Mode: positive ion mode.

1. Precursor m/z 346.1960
127.089   22%
132.102   8% [C6H14NO2+]
141.104   20% [C7H13N2O+]
142.090   23%
152.072   20% [C8H10NO2+]
155.121   8%
156.104   19% [C8H14NO2+]
166.068   9%
166.091   13%
169.102   21% [C13H13+]
170.084   8%
183.113   16% [C9H15N2O2+]
184.099   11% [C9H14NO3+]
186.126   13%
187.109   100% [C8H15N2O3+]
188.111   19%
198.078   18% [C9H12NO4+]
201.125   89% [C9H17N2O3+]
202.124   11% [C13H16NO+]
212.086   16% [C5H14N3O6+]
215.104   13% [C9H15N2O4+]
247.135   10%
Which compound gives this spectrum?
Ion C15H28N3O6+, likely [M+H]+ of C15H27N3O6; structure open. (p = 0.97). Elutes at 2.4 min.

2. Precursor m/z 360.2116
102.059   23%
129.072   6% [C10H9+]
130.052   8% [C5H8NO3+]
132.103   51% [C6H14NO2+]
138.093   6% [C8H12NO+]
143.118   8% [C7H15N2O+]
156.107   8%
166.068   6%
167.122   6%
183.114   54% [C9H15N2O2+]
197.130   100% [C10H17N2O2+]
198.135   8%
201.086   8% [C8H13N2O4+]
201.126   89% [C9H17N2O3+]
202.129   12%
215.141   18% [C10H19N2O3+]
225.120   7%
228.136   11%
229.116   30%
230.120   8%
243.134   94% [C11H19N2O4+]
244.140   13%
What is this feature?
Ion C16H30N3O6+, likely [M+H]+ of C16H29N3O6; structure open. (p = 0.99). Elutes at 2.6 min.
Chance of each structure for C16H29N3O6 [M+H]+: Val-Glu-Leu, CC(C)CC(NC(=O)C(CCC(=O)O)NC(=O)C(N)C(C)C)C(=O)O: 0.06; Glu-Val-Leu, CC(C)CC(NC(=O)C(NC(=O)C(N)CCC(=O)O)C(C)C)C(=O)O: 0.06; Val-Glu-Ile, CCC(C)C(NC(=O)C(CCC(=O)O)NC(=O)C(N)C(C)C)C(=O)O: 0.05; something else: 0.83

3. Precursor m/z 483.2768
145.103   42% [C11H13+]
147.119   39%
159.120   38% [C9H19S+]
171.121   22% [C10H19S+]
173.136   25% [C10H21S+]
185.136   18% [C11H21S+]
187.151   24%
199.147   22% [C15H19+]
201.166   17%
213.167   39% [C13H25S+]
215.180   23% [C16H23+]
227.179   21% [C17H23+]
239.176   18%
251.181   18%
253.194   28% [C19H25+]
255.212   22%
269.188   20% [C19H25O+]
295.244   22%
349.286   38%
367.300   100% [C23H43OS+]
368.304   25%
385.311   57% [C26H41O2+ (H2O4S lost)]
Identity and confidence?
Ion formula C26H43O6S+; adduct and structure open. Class: Steroids and steroid derivatives. (p = 1.00). Elutes at 4.6 min.

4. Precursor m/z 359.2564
95.089   14%
119.086   17% [C9H11+]
145.105   13%
159.118   15% [C12H15+]
169.106   12%
171.119   38% [C13H15+]
172.124   13%
173.134   14% [C13H17+]
185.131   15% [C14H17+]
187.148   13% [C14H19+]
197.132   25% [C15H17+]
199.145   27%
213.161   30%
214.161   14%
227.132   15%
231.139   23% [C15H19O2+]
254.203   16%
259.172   21% [C17H23O2+]
279.213   14% [C21H27+ (C2H8O3 lost)]
281.226   45% [C21H29+ (C2H6O3 lost)]
341.245   100% [C23H33O2+ (H2O lost)]
342.258   16%
Which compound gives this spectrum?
Ion formula C23H35O3+; adduct and structure open. Class: Steroids and steroid derivatives. (p = 1.00). Elutes at 4.6 min.

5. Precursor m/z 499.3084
133.106   16% [C7H17S+]
135.121   14%
145.106   17% [C8H17S+]
147.120   20% [C8H19S+]
159.116   20% [C12H15+]
161.137   23% [C9H21S+]
171.118   15% [C13H15+]
173.127   19%
185.131   23% [C14H17+]
199.144   14%
213.163   39% [C16H21+]
227.180   21% [C17H23+]
239.180   13% [C18H23+]
253.195   16% [C19H25+]
254.200   16%
255.209   28% [C19H27+]
365.320   83%
366.317   28%
383.329   62%
384.311   17%
463.289   100% [C27H43O4S+ (2 H2O lost)]
464.291   32%
What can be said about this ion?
Ion formula probably C27H47O6S+. Class: Steroids and steroid derivatives. (p = 0.65). Elutes at 5.4 min.

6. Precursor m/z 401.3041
131.087   31% [C10H11+]
133.102   36% [C10H13+]
143.087   37% [C11H11+]
145.103   29% [C11H13+]
157.104   37%
169.103   54% [C13H13+]
173.130   30%
183.118   67% [C14H15+]
185.133   58% [C14H17+]
187.150   33% [C14H19+]
195.119   66% [C15H15+]
197.129   39%
209.132   39% [C16H17+]
211.146   40% [C16H19+]
225.160   34%
237.168   29%
239.181   100% [C18H23+]
265.193   47%
293.228   46%
347.274   65% [C26H35+ (3 H2O lost)]
365.281   90% [C26H37O+ (2 H2O lost)]
383.295   48% [C26H39O2+ (H2O lost)]
What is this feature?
Ion formula C26H41O3+; adduct and structure open. Class: Steroids and steroid derivatives. (p = 0.99). Elutes at 5.4 min.

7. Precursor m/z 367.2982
119.088   54% [C9H11+]
131.088   37%
133.105   52%
145.102   37% [C11H13+]
147.118   54% [C11H15+]
157.102   53% [C12H13+]
159.117   73% [C12H15+]
171.115   45% [C13H15+]
173.136   40%
185.133   100% [C14H17+]
187.150   63% [C14H19+]
199.145   62%
201.165   50% [C15H21+]
213.164   57% [C16H21+]
215.181   34% [C16H23+]
227.181   49% [C17H23+]
239.179   49% [C18H23+]
241.194   61% [C18H25+]
253.196   45% [C19H25+]
295.242   66% [C22H31+ (C4H8O lost)]
349.291   85% [C26H37+ (H2O lost)]
367.298   53% [precursor]
Identity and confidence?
Ion formula probably C26H39O+. (p = 0.53). Elutes at 5.8 min.

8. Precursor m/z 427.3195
99.083   32%
107.086   20% [C8H11+]
109.103   49% [C8H13+]
137.098   20% [C9H13O+]
143.090   20%
145.104   40%
147.120   36%
155.110   40%
159.119   51% [C12H15+]
161.134   32% [C12H17+]
173.134   21% [C13H17+]
185.133   23% [C14H17+]
187.151   34%
199.149   22% [C15H19+]
213.164   24% [C16H21+]
253.196   96% [C19H25+]
254.205   23%
255.210   100% [C19H27+]
334.274   34%
409.309   65% [C28H41O2+ (H2O lost)]
410.317   21%
427.324   31% [precursor]
What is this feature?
Ion formula C28H43O3+; adduct and structure open. Class: Steroids and steroid derivatives. (p = 0.99). Elutes at 5.8 min.

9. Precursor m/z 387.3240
107.088   26%
133.103   43% [C10H13+]
135.118   36% [C10H15+]
145.102   31% [C11H13+]
147.119   47% [C11H15+]
149.135   30% [C11H17+]
159.120   25%
161.135   53% [C12H17+]
173.134   28% [C13H17+]
175.151   34%
187.150   66% [C14H19+]
189.166   44% [C14H21+]
201.165   53% [C15H21+]
203.180   26% [C15H23+]
215.180   70% [C16H23+]
229.195   32% [C17H25+]
241.193   44% [C18H25+]
243.211   27% [C18H27+]
297.256   26%
351.303   100% [C26H39+ (2 H2O lost)]
352.306   26%
369.315   45% [C26H41O+ (H2O lost)]
What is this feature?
Level 3: related to the [M+H-H2O]+ ion of Trihydroxycoprostane, CC(C)CCCC(C)C1CCC2C3C(O)CC4CC(O)CCC4(C)C3CC(O)C12C, with -CH4 (-16.0313 Da). That gives C26H43O2+. The formula is firmer than the structure. Elutes at 6.6 min.

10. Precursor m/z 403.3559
107.090   17%
109.102   26% [C8H13+]
121.105   38%
131.083   22%
133.105   30%
145.106   18%
147.115   42% [C11H15+]
159.118   66% [C12H15+]
161.142   19%
173.134   53% [C13H17+]
177.125   20%
187.149   32% [C14H19+]
199.149   30% [C15H19+]
201.163   25% [C15H21+]
213.160   34%
215.181   20% [C16H23+]
227.178   21%
247.244   22% [C18H31+]
255.206   21%
367.325   30%
385.346   100% [C27H45O+ (H2O lost)]
386.345   28%
What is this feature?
Ion formula C27H47O2+; adduct and structure open. Class: Steroids and steroid derivatives. (p = 0.99). Elutes at 7.3 min.
Chance of each structure for C27H46O2 [M+H]+: 4beta-hydroxy-cholesterol (LMST01010014), CC(C)CCCC(C)C1CCC2C3CC=C4C(O)C(O)CCC4(C)C3CCC12C: 0.23; 7alpha,8alpha-epoxy-5alpha-cholestan-3beta-ol, CC(C)CCCC(C)C1CCC2C1(C)CCC1C3(C)CCC(O)CC3CC3OC312: 0.10; 20S-Hydroxycholesterol, CC(C)CCCC(C)(O)C1CCC2C3CC=C4CC(O)CCC4(C)C3CCC21C: 0.06; 5Alpha-Cholestan-3Beta-Ol-6-One, CC(C)CCCC(C)C1CCC2C3CC(=O)C4CC(O)CCC4(C)C3CCC12C: 0.04; something else: 0.57

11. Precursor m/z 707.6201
125.006   2%
184.073   12%
327.225   3%
365.302   100% [C21H42NaO3+]
366.259   4%
366.303   18%
367.306   4%
377.245   11%
378.241   2%
427.309   3%
705.428   4%
705.488   4%
Annotation?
Ion formula C42H84NaO6+; adduct and structure open. Class: Fatty Acyls. (p = 0.98). Elutes at 7.6 min.

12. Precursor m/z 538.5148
96.087   3%
104.108   2%
208.205   20% [C14H26N+]
256.258   9%
264.269   100% [C18H34N+]
265.210   3%
265.274   16%
282.279   12% [C18H36NO+]
283.268   5%
284.291   3%
311.293   5% [C20H39O2+]
520.511   3%
What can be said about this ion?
[M+H]+ of Cer 34:1;O2, C34H67NO3. (p = 0.94). Elutes at 7.9 min.

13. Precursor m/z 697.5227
146.983   26%
164.987   3%
184.029   4%
184.076   100%
185.079   3%
200.944   3%
226.954   3%
299.053   3%
355.068   3%
359.004   3%
429.091   3%
514.402   6%
514.459   45%
515.453   19%
516.458   3%
638.402   10%
638.449   34% [C34H66NNaO6P+ (C3H9N lost)]
639.460   13%
640.468   5% [C34H68NNaO6P+ (C3H7N lost)]
694.488   3%
695.525   3%
697.533   14% [precursor]
What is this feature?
Ion formula C37H75N2NaO6P+; adduct and structure open. (p = 0.95). Elutes at 8.5 min.

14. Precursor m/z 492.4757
196.204   4%
208.205   20% [C14H26N+]
209.211   2%
222.219   2%
224.238   10% [C15H30N+]
225.239   3%
226.215   4%
236.238   100% [C16H30N+]
237.240   17%
254.250   16% [C16H32NO+]
255.251   3%
264.268   7% [C18H34N+]
Which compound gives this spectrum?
Ion C32H62NO2+, likely [M+H-H2O]+ of C32H63NO3; structure open. Class: Sphingolipids. (p = 0.95). Elutes at 8.9 min.

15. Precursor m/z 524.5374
97.108   3%
132.990   4%
173.016   3%
184.986   4%
256.267   18% [C16H34NO+]
257.263   8%
268.298   100% [C18H38N+]
269.303   23%
286.307   6%
506.484   4%
506.528   12% [C34H68NO+ (H2O lost)]
507.457   3%
507.539   5%
522.587   11%
Annotation?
Ion C34H70NO2+, likely [M+H]+ of C34H69NO2; structure open. (p = 0.95). Elutes at 10.1 min.
Chance of each structure for C34H69NO2 [M+H]+: N-[(2S,3R)-3-hydroxyoctadecan-2-yl]hexadecanamide, CCCCCCCCCCCCCCCC(=O)NC(C)C(O)CCCCCCCCCCCCCCC: 0.30; something else: 0.70

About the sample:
Source given for the study: animalia
MS platform: maXis
Preparation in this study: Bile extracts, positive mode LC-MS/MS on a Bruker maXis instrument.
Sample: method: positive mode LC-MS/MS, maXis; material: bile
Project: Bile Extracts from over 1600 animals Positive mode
Tags: Bile Acids, Animals, Bile Salts
